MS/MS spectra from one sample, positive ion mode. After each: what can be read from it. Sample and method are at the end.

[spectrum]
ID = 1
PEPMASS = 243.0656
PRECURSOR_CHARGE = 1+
(64.9778) 7
(106.9502) 6
(106.9651) 3
(155.0492) 5 C11H7O+ (C3H4O3 lost)
(169.0645) 4 C12H9O+ (C2H2O3 lost)
(172.0524) 6 C11H8O2+•
(183.0443) 8 C12H7O2+ (C2H4O2 lost)
(185.0593) 4 C12H9O2+ (C2H2O2 lost)
(187.0749) 16 C12H11O2+ (C2O2 lost)
(197.0597) 5 C13H9O2+ (CH2O2 lost)
(200.0470) 17 C12H8O3+•
(200.0795) 4
(201.0536) 4 C12H9O3+ (C2H2O lost)
(212.0819) 5
(213.0538) 4 C13H9O3+ (CH2O lost)
(215.0703) 35 C13H11O3+ (CO lost)
(228.0414) 11 C13H8O4+•
(228.0753) 19
(228.1110) 3
(243.0653) 100 precursor
Interpretation: The ion is C14H11O4+. Estimated probability 0.96. Observed at 863 s.

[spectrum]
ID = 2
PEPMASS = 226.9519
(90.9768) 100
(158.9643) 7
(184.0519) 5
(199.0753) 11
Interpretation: No confident match or formula. Observed at 864 s.

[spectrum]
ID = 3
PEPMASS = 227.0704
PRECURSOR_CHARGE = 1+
(90.9767) 11
(115.0541) 1 C9H7+ (C5H4O3 lost)
(128.0620) 3 C10H8+•
(129.0695) 1 C10H9+ (C4H2O3 lost)
(143.0856) 5 C11H11+ (C3O3 lost)
(153.0698) 2 C12H9+ (C2H2O3 lost)
(155.0856) 2 C12H11+ (C2O3 lost)
(158.9638) 1
(159.0439) 2 C10H7O2+ (C4H4O lost)
(171.0441) 1 C11H7O2+ (C3H4O lost)
(171.0804) 5 C12H11O+ (C2O2 lost)
(181.0645) 2 C13H9O+ (CH2O2 lost)
(184.0516) 2 C12H8O2+•
(185.0594) 1 C12H9O2+ (C2H2O lost)
(199.0389) 15 C12H7O3+ (C2H4 lost)
(199.0753) 11 C13H11O2+ (CO lost)
(212.0470) 1
(227.0703) 100 precursor
Interpretation: The ion is C14H11O3+. Estimated probability 0.99. Observed at 877 s.
Ranked candidates: 8-(2-hydroxypropan-2-yl)furo[2,3-h]chromen-2-one, CC(C)(O)c1cc2c(ccc3ccc(=O)oc32)o1 as [M+H-H2O]+, p=0.04; 9-prop-2-enylfuro[3,2-g]chromen-7-one, C=CCc1c2occc2cc2ccc(=O)oc12 as [M+H]+, p=0.04; Oroselone, C=C(C)c1cc2c(ccc3ccc(=O)oc32)o1 as [M+H]+, p=0.03; not listed, p=0.89

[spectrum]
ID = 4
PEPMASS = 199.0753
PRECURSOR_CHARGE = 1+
(115.0543) 6 C9H7+ (C4H4O2 lost)
(128.0620) 7 C10H8+•
(143.0855) 10 C11H11+ (C2O2 lost)
(155.0857) 2 C12H11+ (CO2 lost)
(171.0441) 57 C11H7O2+ (C2H4 lost)
(171.0802) 9 C12H11O+ (CO lost)
(184.0518) 5
(199.0753) 100 precursor
Interpretation: The ion is C13H11O2+. Estimated probability 0.99. Observed at 878 s.

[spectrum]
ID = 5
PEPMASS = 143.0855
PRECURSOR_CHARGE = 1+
(115.0542) 21 C9H7+ (C2H4 lost)
(128.0620) 80 C10H8+•
(143.0856) 100 precursor
Interpretation: The ion is C11H11+. Estimated probability 0.97. Observed at 879 s.

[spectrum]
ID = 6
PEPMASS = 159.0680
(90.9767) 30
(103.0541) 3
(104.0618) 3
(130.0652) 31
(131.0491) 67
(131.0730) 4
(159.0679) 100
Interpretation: Unassigned. Observed at 880 s.

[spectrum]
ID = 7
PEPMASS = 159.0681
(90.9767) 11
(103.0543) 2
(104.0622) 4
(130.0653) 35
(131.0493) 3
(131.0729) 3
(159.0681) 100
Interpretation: Not annotated. Observed at 923 s.

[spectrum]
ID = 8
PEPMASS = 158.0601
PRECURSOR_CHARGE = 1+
(55.0184) 11 C3H3O+ (C7H5N lost)
(89.0385) 2 C7H5+ (C3H3NO lost)
(95.0493) 2
(103.0543) 2 C8H7+ (C2HNO lost)
(104.0495) 30 C7H6N+ (C3H2O lost)
(130.0652) 30 C9H8N+ (CO lost)
(131.0490) 2 C9H7O+ (HCN lost)
(158.0601) 100 precursor
Interpretation: The ion is C10H8NO+. Estimated probability 0.99. Observed at 967 s.

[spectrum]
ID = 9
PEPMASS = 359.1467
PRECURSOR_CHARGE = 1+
(135.0415) 71 C6H8NaO2+
(247.0942) 100 C12H16NaO4+ (C6H8O2 lost)
(249.0069) 6
(249.2273) 5
(359.1487) 42 precursor
Interpretation: The ion is C18H24NaO6+. Estimated probability 0.99. Observed at 1005 s.

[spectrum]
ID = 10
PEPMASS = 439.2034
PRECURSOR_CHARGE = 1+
(57.0704) 27 C4H9+
(74.0334) 4
(78.0503) 4
(202.8994) 5
(292.7186) 5
(327.0786) 100 C18H16O4P+ (C8H16 lost)
(340.3326) 5
(383.1410) 50 C22H24O4P+ (C4H8 lost)
(439.2038) 27 precursor
Interpretation: C26H32O4P+; most likely C26H31O4P as [M+H]+. No structure assigned. Estimated probability 0.98. Observed at 1142 s.
Ranked candidates for C26H31O4P [M+H]+: bis(4-tert-butylphenyl) phenyl phosphate, CC(C)(C)c1ccc(OP(=O)(Oc2ccccc2)Oc2ccc(C(C)(C)C)cc2)cc1, p=0.16; bis(2-tert-butylphenyl) phenyl phosphate, CC(C)(C)c1ccccc1OP(=O)(Oc1ccccc1)Oc1ccccc1C(C)(C)C, p=0.15; (2,4-ditert-butylphenyl) diphenyl phosphate, CC(C)(C)c1ccc(OP(=O)(Oc2ccccc2)Oc2ccccc2)c(C(C)(C)C)c1, p=0.05; bis(3-tert-butylphenyl) phenyl phosphate, CC(C)(C)c1cccc(OP(=O)(Oc2ccccc2)Oc2cccc(C(C)(C)C)c2)c1, p=0.03; not listed, p=0.61

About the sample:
Mass spectrometer: Q Exactive
Sample metadata: material: NIH natural products library pooled plates 8, 10, 18, 20, 28; run type: standard; method: ddMS2 collision energy 60 eV with in-source fragmentation
Dataset: IIN - Benchmarking dataset - NIH Natural Products - Dilutions and in-source fragmentation experiments
